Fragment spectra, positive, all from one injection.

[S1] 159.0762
159.0764=100 (C6H11N2O3+ precursor) | 141.0658=31 (C6H9N2O2+ loss of H2O) | 113.0709=27 (C5H9N2O+ loss of CH2O2) | 70.0652=9 (C4H8N+ loss of C2H3NO3) | 123.0553=7 (C6H7N2O+ loss of 2 H2O) | 95.0603=5 (C5H7N2+ loss of CH2O2 + H2O) | 111.0552=5 (C5H7N2O+ loss of CH4O2) | 114.0547=4 (C5H8NO2+ loss of CH3NO) | 113.9636=3 | 83.0603=3 (C4H7N2+ loss of C2H4O3) | 71.0492=2 (C4H7O+ loss of C2H4N2O2) | 85.0283=2 (C4H5O2+ loss of C2H6N2O) | 72.0444=2 (C3H6NO+ loss of C3H5NO2) | 58.0654=2 (C3H8N+)
Composition C6H11N2O3+; not identified further. RT 0.6 min.

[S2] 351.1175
333.1076=100 (C16H17N2O6+ loss of H2O) | 315.0967=22 (C16H15N2O5+ loss of 2 H2O) | 351.1172=22 (C16H19N2O7+ precursor) | 287.1023=4 | 289.1180=3
Composition C16H19N2O7+; not identified further. RT 2.8 min.

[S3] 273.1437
273.1440=100 (C12H21N2O5+ precursor) | 244.1416=37 | 183.1126=23 (C9H15N2O2+ loss of C3H6O3) | 255.1334=7 (C12H19N2O4+ loss of H2O) | 226.1310=7 (C11H18N2O3+•) | 235.0262=7 | 227.1024=6 (C10H15N2O4+ loss of C2H6O) | 169.0970=6 (C8H13N2O2+) | 219.1131=4 (C12H15N2O2+ loss of 3 H2O) | 207.1122=3 (C11H15N2O2+ loss of CH6O3) | 154.1098=3 | 245.1494=2 (C11H21N2O4+ loss of CO) | 228.1052=2 | 168.0898=1
Ion C12H21N2O5+, likely [M+H]+ of C12H20N2O5; structure open. RT 2.0 min.

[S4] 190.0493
190.0497=100 (C10H8NO3+ precursor) | 162.0549=71 (C9H8NO2+ loss of CO) | 105.9630=13 | 149.0124=7 | 149.9529=5 | 131.0017=3 | 167.9633=3 | 133.0517=2
Ion C10H8NO3+, likely [M+H]+ of C10H7NO3; structure open. RT 2.8 min.
Structure candidates for C10H7NO3 [M+H]+, most likely first: 0.30 Kynurenic acid, O=C(O)c1cc(=O)c2ccccc2[nH]1; 0.07 8-hydroxy-2-quinolinecarboxylic acid, O=C(O)c1ccc2cccc(O)c2n1; 0.63 none of these

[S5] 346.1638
346.1645=100 (C19H24NO5+ precursor) | 285.1356=14 (C17H19NO3+•) | 246.1122=13 (C14H16NO3+) | 101.0597=5 (C5H9O2+) | 286.1441=3 (C17H20NO3+ loss of C2H4O2) | 290.0798=3 | 186.0912=3 (C12H12NO+) | 116.0706=2 (C5H10NO2+) | 55.0546=2 (C4H7+) | 185.0835=2 (C12H11NO+•) | 83.0493=1 (C5H7O+) | 84.0809=1 (C5H10N+)
Precursor ion composition C19H24NO5+; no structure assigned. RT 2.6 min.

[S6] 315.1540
315.1546=100 (C14H23N2O6+ precursor) | 286.1521=46 (C13H22N2O5+•) | 225.1232=26 (C11H17N2O3+ loss of C3H6O3) | 297.1442=13 (C14H21N2O5+ loss of H2O) | 268.1415=10 (C13H20N2O4+•) | 211.1074=8 (C10H15N2O3+) | 261.1237=6 (C14H17N2O3+ loss of 3 H2O) | 196.1204=5 (C10H16N2O2+•) | 185.0918=3 (C8H13N2O3+) | 249.1229=3 (C13H17N2O3+ loss of CH6O3) | 287.1594=3 (C13H23N2O5+ loss of CO) | 101.0598=2 | 279.1341=2 | 197.1284=2
Ion C14H23N2O6+, likely [M+H]+ of C14H22N2O6; structure open. RT 2.4 min.

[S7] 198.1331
89.0596=100 (C4H9O2+) | 119.0360=89 | 71.0491=51 (C4H7O+) | 156.0531=33 | 181.1066=28 (C7H17O5+ loss of NH3) | 131.0703=27 (C6H11O3+ loss of CH9NO2) | 57.0339=24 (C3H5O+) | 180.0656=23 | 152.0702=21 | 75.0441=20 (C3H7O2+) | 113.9638=12 | 59.0494=11 (C3H7O+) | 107.9599=11 | 140.0412=11
Ion C7H20NO5+, likely [M+NH4]+ of C7H16O5; structure open. Likely class: Glycerolipids. RT 1.9 min.
Structure candidates for C7H16O5 [M+NH4]+, most likely first: 0.09 3-(2-hydroxy-3-methoxypropoxy)propane-1,2-diol, COCC(O)COCC(O)CO; 0.07 3-[(2S)-3-hydroxy-2-methoxypropoxy]propane-1,2-diol, COC(CO)COCC(O)CO; 0.84 none of these

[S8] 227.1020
209.0919=100 (C10H13N2O3+ loss of H2O) | 192.0654=29 (C10H10NO3+ loss of H2O + NH3) | 166.0862=21 (C9H12NO2+ loss of CH3NO2) | 181.0970=10 (C9H13N2O2+ loss of CH2O2) | 197.0119=10 | 126.0546=9 (C6H8NO2+) | 164.0705=9 (C9H10NO2+ loss of CH5NO2) | 162.9888=7 | 152.9860=7 | 191.0815=6 (C10H11N2O2+ loss of 2 H2O) | 138.0915=6 (C8H12NO+ loss of C2H3NO3) | 162.0918=5 | 167.0816=4 (C8H11N2O2+ loss of C2H4O2) | 70.0652=4 (C4H8N+)
Ion C10H15N2O4+, likely [M+H]+ of C10H14N2O4; structure open. RT 2.3 min.

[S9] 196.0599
180.0291=100 (C8H6NO4+ loss of CH4) | 108.0444=14 (C6H6NO+ loss of C3H4O3) | 87.0441=10 (C4H7O2+) | 112.0394=9 (C5H6NO2+ loss of C4H4O2) | 119.0360=7 | 162.0182=5 | 152.0704=5 (C8H10NO2+ loss of CO2) | 156.0513=4 | 174.9754=4 | 180.0647=3 | 133.0350=3
Best ion formula, uncertain: C9H10NO4+. RT 1.6 min.

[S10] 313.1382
236.0918=100 (C12H14NO4+ loss of C2H7NO2) | 260.0918=67 (C14H14NO4+ loss of 2 H2O + NH3) | 278.1017=60 (C14H16NO5+ loss of H2O + NH3) | 208.0965=28 (C11H14NO3+) | 250.1078=24 (C13H16NO4+ loss of CH5NO2) | 235.1078=22 (C12H15N2O3+ loss of C2H6O3) | 218.0811=20 (C12H12NO3+ loss of C2H9NO3) | 192.1020=18 (C11H14NO2+) | 210.1122=11 (C11H16NO3+) | 277.1180=10 (C14H17N2O4+ loss of 2 H2O) | 84.0808=10 (C5H10N+) | 217.0968=9 (C12H13N2O2+ loss of C2H8O4) | 253.1194=9 | 232.0970=5 (C13H14NO3+ loss of CH7NO3)
Composition C14H21N2O6+; not identified further. RT 2.7 min.

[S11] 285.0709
268.0449=100 (C11H10NO7+ loss of NH3) | 267.0610=55 (C11H11N2O6+ loss of H2O) | 138.0185=12 (C6H4NO3+) | 249.0412=7 | 85.0284=4 (C4H5O2+) | 156.0292=4 (C6H6NO4+) | 131.0339=4 | 98.0600=3
Ion C11H13N2O7+, likely [M+H]+ of C11H12N2O7; structure open. RT 2.2 min.

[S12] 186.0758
186.0760=100 (C8H12NO4+ precursor) | 122.0600=61 (C7H8NO+ loss of CH2O2 + H2O) | 138.0550=35 (C7H8NO2+ loss of CH4O2) | 168.0655=33 (C8H10NO3+ loss of H2O) | 150.0550=17 (C8H8NO2+ loss of 2 H2O) | 98.9841=4 | 140.9946=2 | 126.0549=2 | 162.9890=2
Composition C8H12NO4+; not identified further. RT 0.7 min.

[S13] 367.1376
295.0960=100 (C18H15O4+ loss of H8O4) | 313.1068=45 (C18H17O5+ loss of 3 H2O) | 253.0860=42 (C16H13O3+) | 257.0808=31 (C15H13O4+) | 349.1018=30 | 271.0959=29 (C16H15O4+ loss of C2H8O4) | 275.0909=28 (C15H15O5+ loss of C3H8O3) | 249.0907=27 (C17H13O2+) | 267.1015=21 (C17H15O3+) | 331.1191=21 | 293.1019=17 (C15H17O6+ loss of C3H6O2) | 285.1108=8 | 231.0808=7 (C17H11O+) | 175.0878=6
Ion C18H23O8+, likely [M+H]+ of C18H22O8; structure open. RT 2.8 min.
Structure candidates for C18H22O8 [M+H]+, most likely first: 0.06 3-[2,3,4-tris(2-carboxyethyl)phenyl]propanoic acid, O=C(O)CCc1ccc(CCC(=O)O)c(CCC(=O)O)c1CCC(=O)O; 0.04 OCc1c(-c2c(CO)c(CO)c(CO)c(CO)c2CO)ccc(O)c1O; 0.90 none of these

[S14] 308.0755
262.0707=100 (C13H12NO5+ loss of CH2O2) | 264.0864=60 (C13H14NO5+ loss of CO2) | 308.0765=27 (C14H14NO7+ precursor) | 290.0657=10 (C14H12NO6+ loss of H2O) | 218.0807=8 (C12H12NO3+ loss of C2H2O4) | 205.0733=4
Ion C14H14NO7+, likely [M+H]+ of C14H13NO7; structure open. RT 2.5 min.
Structure candidates for C14H13NO7 [M+H]+, most likely first: 0.10 CCC1(O)C(=O)OCc2c1cc1n(c2=O)CC(C(=O)O)=C1O; 0.90 none of these

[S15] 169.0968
169.0970=100 (C8H13N2O2+ precursor) | 151.0865=40 (C8H11N2O+ loss of H2O) | 133.0759=17 (C8H9N2+ loss of 2 H2O) | 146.9738=4 | 139.0865=3 (C7H11N2O+ loss of CH2O) | 121.0759=2 (C7H9N2+ loss of CH4O2) | 128.9507=2
Composition C8H13N2O2+; not identified further. RT 2.2 min.

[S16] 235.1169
143.0703=100 (C7H11O3+ loss of C3H8O3) | 125.0597=32 (C7H9O2+) | 97.0648=6 (C6H9O+) | 153.0910=6 (C9H13O2+ loss of CH6O4) | 164.9847=5 | 149.0113=5 | 163.0754=5 (C10H11O2+ loss of H8O4) | 135.0802=5 (C9H11O+) | 107.0855=4 | 179.1066=3 | 199.0962=3 | 193.9297=3
Ion C10H19O6+, likely [M+H]+ of C10H18O6; structure open. RT 2.7 min.

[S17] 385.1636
223.0754=100 (C15H11O2+) | 385.1644=17 (C22H25O6+ precursor) | 149.0387=12 | 167.0495=4 (C12H7O+)
Level 4: C22H25O6+. RT 1.7 min.

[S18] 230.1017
184.0967=100 (C9H14NO3+ loss of CH2O2) | 166.0863=37 (C9H12NO2+ loss of CH2O2 + H2O) | 116.0705=28 (C5H10NO2+) | 212.0915=28 (C10H14NO4+ loss of H2O) | 164.9845=26 | 138.0913=25 (C8H12NO+ loss of C2H4O4) | 86.0963=22 (C5H12N+) | 209.0597=20 | 199.0078=15 | 154.9817=11 | 188.0001=7 | 100.0754=6 (C5H10NO+) | 211.0078=5 | 113.9637=5
Ion C10H16NO5+, likely [M+H]+ of C10H15NO5; structure open. Likely class: Carboxylic acids and derivatives. RT 2.5 min.

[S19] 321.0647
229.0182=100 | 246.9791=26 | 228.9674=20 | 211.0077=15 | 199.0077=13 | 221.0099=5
Not annotated. RT 1.4 min.

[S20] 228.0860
228.0866=100 (C10H14NO5+ precursor) | 210.0759=74 (C10H12NO4+ loss of H2O) | 140.0705=69 (C7H10NO2+ loss of C3H4O3) | 133.0317=47 | 70.0652=27 (C4H8N+) | 113.9636=17 | 154.0861=16 (C8H12NO2+ loss of C2H2O3) | 122.0601=15 (C7H8NO+) | 164.9844=14 | 210.1099=13 | 199.0078=13 | 196.0965=8 | 182.0806=8 (C9H12NO3+ loss of CH2O2) | 192.1012=7
Composition C10H14NO5+; not identified further. RT 2.4 min.

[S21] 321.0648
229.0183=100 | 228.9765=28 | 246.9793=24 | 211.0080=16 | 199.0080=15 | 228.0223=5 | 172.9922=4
Unassigned. RT 1.0 min.

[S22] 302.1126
285.0867=100 (C15H13N2O4+ loss of NH3) | 157.0607=80 (C6H9N2O3+) | 239.0812=74 (C14H11N2O2+ loss of CH5NO2) | 231.0762=70 (C12H11N2O3+ loss of C3H5NO) | 169.0611=47 (C7H9N2O3+) | 125.0708=46 (C6H9N2O+) | 257.0917=40 (C14H13N2O3+ loss of CH3NO) | 187.0863=29 (C11H11N2O+) | 160.0756=28 (C10H10NO+) | 241.0969=26 (C14H13N2O2+ loss of CH3NO2) | 211.0865=26 (C13H11N2O+ loss of C2H5NO3) | 185.0709=24 (C11H9N2O+) | 84.0444=24 (C4H6NO+) | 158.0462=23
Composition C15H16N3O4+; not identified further. RT 2.8 min.

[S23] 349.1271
295.0959=100 (C18H15O4+ loss of 3 H2O) | 313.1063=60 (C18H17O5+ loss of 2 H2O) | 331.1169=43 (C18H19O6+ loss of H2O) | 249.0905=29 (C17H13O2+) | 267.1010=27 (C17H15O3+ loss of CH6O4) | 253.0854=25 (C16H13O3+ loss of C2H8O4) | 271.0959=18 (C16H15O4+ loss of C2H6O3) | 277.0854=14 (C18H13O3+ loss of H8O4) | 289.1064=13 (C16H17O5+ loss of C2H4O2) | 275.0908=12 (C15H15O5+ loss of C3H6O2) | 239.0699=11 (C15H11O3+) | 257.0803=11 (C15H13O4+ loss of C3H8O3) | 285.1115=10 (C17H17O4+ loss of CH2O2 + H2O) | 241.0853=10 (C15H13O3+)
Composition C18H21O7+; not identified further. RT 2.7 min.

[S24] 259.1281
259.1288=100 (C11H19N2O5+ precursor) | 241.1177=18 (C11H17N2O4+ loss of H2O) | 230.1256=17 | 169.0973=15 (C8H13N2O2+ loss of C3H6O3) | 213.0871=12 (C9H13N2O4+ loss of C2H6O) | 183.0401=11 | 84.0808=8 (C5H10N+) | 221.0097=7 | 240.1226=6 | 70.0651=6 (C4H8N+) | 149.0122=6 | 223.1082=5 (C11H15N2O3+ loss of 2 H2O) | 200.0553=5 (C8H10NO5+ loss of C3H9N) | 241.0815=5
Composition C11H19N2O5+; not identified further. RT 0.7 min.

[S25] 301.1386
301.1392=100 (C13H21N2O6+ precursor) | 272.1363=48 (C12H20N2O5+•) | 211.1074=29 (C10H15N2O3+ loss of C3H6O3) | 283.1287=26 (C13H19N2O5+ loss of H2O) | 128.0704=13 (C6H10NO2+) | 254.1254=11 (C12H18N2O4+•) | 197.0922=8 (C9H13N2O3+) | 182.1049=6 (C9H14N2O2+•) | 247.1074=6 (C13H15N2O3+ loss of 3 H2O) | 116.0703=5 (C5H10NO2+) | 227.1024=5 (C10H15N2O4+ loss of C3H6O2) | 140.0706=5 (C7H10NO2+) | 239.1028=4 (C11H15N2O4+ loss of C2H6O2) | 235.1081=4 (C12H15N2O3+ loss of CH6O3)
Ion C13H21N2O6+, likely [M+H]+ of C13H20N2O6; structure open. RT 2.2 min.

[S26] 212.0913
184.0967=100 (C9H14NO3+ loss of CO) | 138.0913=84 (C8H12NO+ loss of C2H2O3) | 166.0862=70 (C9H12NO2+ loss of CH2O2) | 212.0913=31 (C10H14NO4+ precursor) | 146.9738=28 | 169.9897=28 | 100.0756=17 (C5H10NO+) | 194.0793=12 | 147.9451=9 | 164.9844=7 | 168.0653=6 (C8H10NO3+ loss of C2H4O) | 112.0393=6 (C5H6NO2+) | 152.0704=5 (C8H10NO2+ loss of C2H4O2) | 170.0819=4 (C8H12NO3+ loss of C2H2O)
Composition C10H14NO4+; not identified further. RT 2.5 min.

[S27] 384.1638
331.1172=100 (C18H19O6+ loss of 2 H2O + NH3) | 295.0961=83 (C18H15O4+ loss of H11NO4) | 313.1065=76 (C18H17O5+ loss of H9NO3) | 253.0857=15 (C16H13O3+) | 249.0907=14 (C17H13O2+) | 271.0960=13 (C16H15O4+) | 267.1010=12 (C17H15O3+) | 349.1276=8 (C18H21O7+ loss of H2O + NH3) | 285.1115=7 (C17H17O4+ loss of CH9NO4) | 277.0856=7 | 275.0908=7 (C15H15O5+) | 239.0705=5 (C15H11O3+) | 257.0805=4 (C15H13O4+) | 229.0852=4
Ion C18H26NO8+, likely [M+NH4]+ of C18H22O8; structure open. RT 2.7 min.
Structure candidates for C18H22O8 [M+NH4]+, most likely first: 0.07 3-[2,3,4-tris(2-carboxyethyl)phenyl]propanoic acid, O=C(O)CCc1ccc(CCC(=O)O)c(CCC(=O)O)c1CCC(=O)O; 0.04 OCc1c(-c2c(CO)c(CO)c(CO)c(CO)c2CO)ccc(O)c1O; 0.89 none of these

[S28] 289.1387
289.1395=100 (C12H21N2O6+ precursor) | 243.0977=16 (C10H15N2O5+ loss of C2H6O) | 271.1289=14 (C12H19N2O5+ loss of H2O) | 199.1076=14 (C9H15N2O3+ loss of C3H6O3) | 271.0930=13 | 127.0502=8 (C5H7N2O2+) | 215.1026=7 (C9H15N2O4+ loss of C3H6O2) | 116.0706=7 (C5H10NO2+) | 253.0821=6 | 270.0963=5 | 157.0610=4 (C6H9N2O3+) | 253.1162=4 | 243.1341=4 (C11H19N2O4+ loss of CH2O2) | 126.0548=4 (C6H8NO2+)
Best ion formula, uncertain: C12H21N2O6+. RT 0.7 min.

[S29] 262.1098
262.1106=100 (C11H20NO4S+ precursor) | 244.1000=49 (C11H18NO3S+ loss of H2O) | 127.0211=45 (C6H7OS+) | 112.0757=16 (C6H10NO+) | 101.0596=6 (C5H9O2+) | 192.1019=5 (C11H14NO2+ loss of H6O2S) | 226.0904=5 (C11H16NO2S+ loss of 2 H2O) | 204.0694=5 (C8H14NO3S+ loss of C3H6O) | 156.1019=5 (C8H14NO2+) | 99.0263=3 (C5H7S+) | 86.0964=3 (C5H12N+) | 216.0858=3 | 172.0972=3 (C8H14NO3+ loss of C3H6OS) | 144.0479=3 (C6H10NOS+)
Composition C11H20NO4S+; not identified further. RT 1.8 min.

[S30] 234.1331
216.1230=100 (C10H18NO4+ loss of H2O) | 156.1020=73 (C8H14NO2+ loss of C2H6O3) | 174.1124=71 (C8H16NO3+ loss of C2H4O2) | 164.9845=37 | 192.1230=32 (C8H18NO4+ loss of C2H2O) | 192.9793=21 | 148.9898=16 | 130.0863=14 (C6H12NO2+) | 112.0757=13 (C6H10NO+) | 101.0597=11 (C5H9O2+) | 116.0705=9 (C5H10NO2+) | 234.1335=9 (C10H20NO5+ precursor) | 198.1125=8 (C10H16NO3+ loss of 2 H2O) | 74.0601=8 (C3H8NO+)
Ion C10H20NO5+, likely [M+H]+ of C10H19NO5; structure open. RT 2.3 min.

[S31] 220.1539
174.1488=100 (C9H20NO2+ loss of CH2O2) | 220.1541=59 (C10H22NO4+ precursor) | 156.1021=11 (C8H14NO2+ loss of C2H8O2) | 202.1070=9 | 102.0550=5 (C4H8NO2+) | 202.1435=4 (C10H20NO3+ loss of H2O) | 145.0496=3 | 174.1127=3 | 112.0756=3
Ion C10H22NO4+, likely [M+H]+ of C10H21NO4; structure open. Likely class: Carboxylic acids and derivatives. RT 2.1 min.

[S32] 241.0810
224.0552=100 (C10H10NO5+ loss of NH3) | 223.0715=47 (C10H11N2O4+ loss of H2O) | 223.1441=26 | 87.0440=9 (C4H7O2+) | 198.0759=9 (C9H12NO4+ loss of HNCO) | 177.1390=7 | 138.0184=7 (C6H4NO3+) | 180.0659=6 (C9H10NO3+ loss of CH3NO2) | 126.0546=5 (C6H8NO2+) | 127.0388=5 (C6H7O3+) | 108.0444=4 | 205.1339=4 | 184.0967=3 | 152.0708=3
Ion C10H13N2O5+, likely [M+H]+ of C10H12N2O5; structure open. RT 2.8 min.

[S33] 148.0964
148.0967=100 (C6H14NO3+ precursor) | 84.0444=46 (C4H6NO+ loss of C2H8O2) | 130.0862=24 (C6H12NO2+ loss of H2O) | 130.0498=21 | 102.0549=20 (C4H8NO2+ loss of C2H6O) | 86.0600=13 (C4H8NO+ loss of C2H6O2) | 112.0757=8 (C6H10NO+ loss of 2 H2O) | 94.0651=4 (C6H8N+ loss of 3 H2O) | 68.0496=3 (C4H6N+ loss of C2H8O3) | 88.0393=3 (C3H6NO2+ loss of C3H8O) | 57.0338=2 (C3H5O+ loss of C3H9NO2) | 82.0651=2 (C5H8N+ loss of CH6O3) | 100.0756=2 (C5H10NO+ loss of CH4O2) | 70.0652=2 (C4H8N+ loss of C2H6O3)
Composition C6H14NO3+; not identified further. RT 0.6 min.

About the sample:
Organism: Ceratotherium simum
Acquired on: Q Exactive
Extract: 50% methanol
Method: LC-MS/MS, Q Exactive, DDA
Material: feces
Dataset: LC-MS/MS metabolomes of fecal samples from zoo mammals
Tags: Feces
Repository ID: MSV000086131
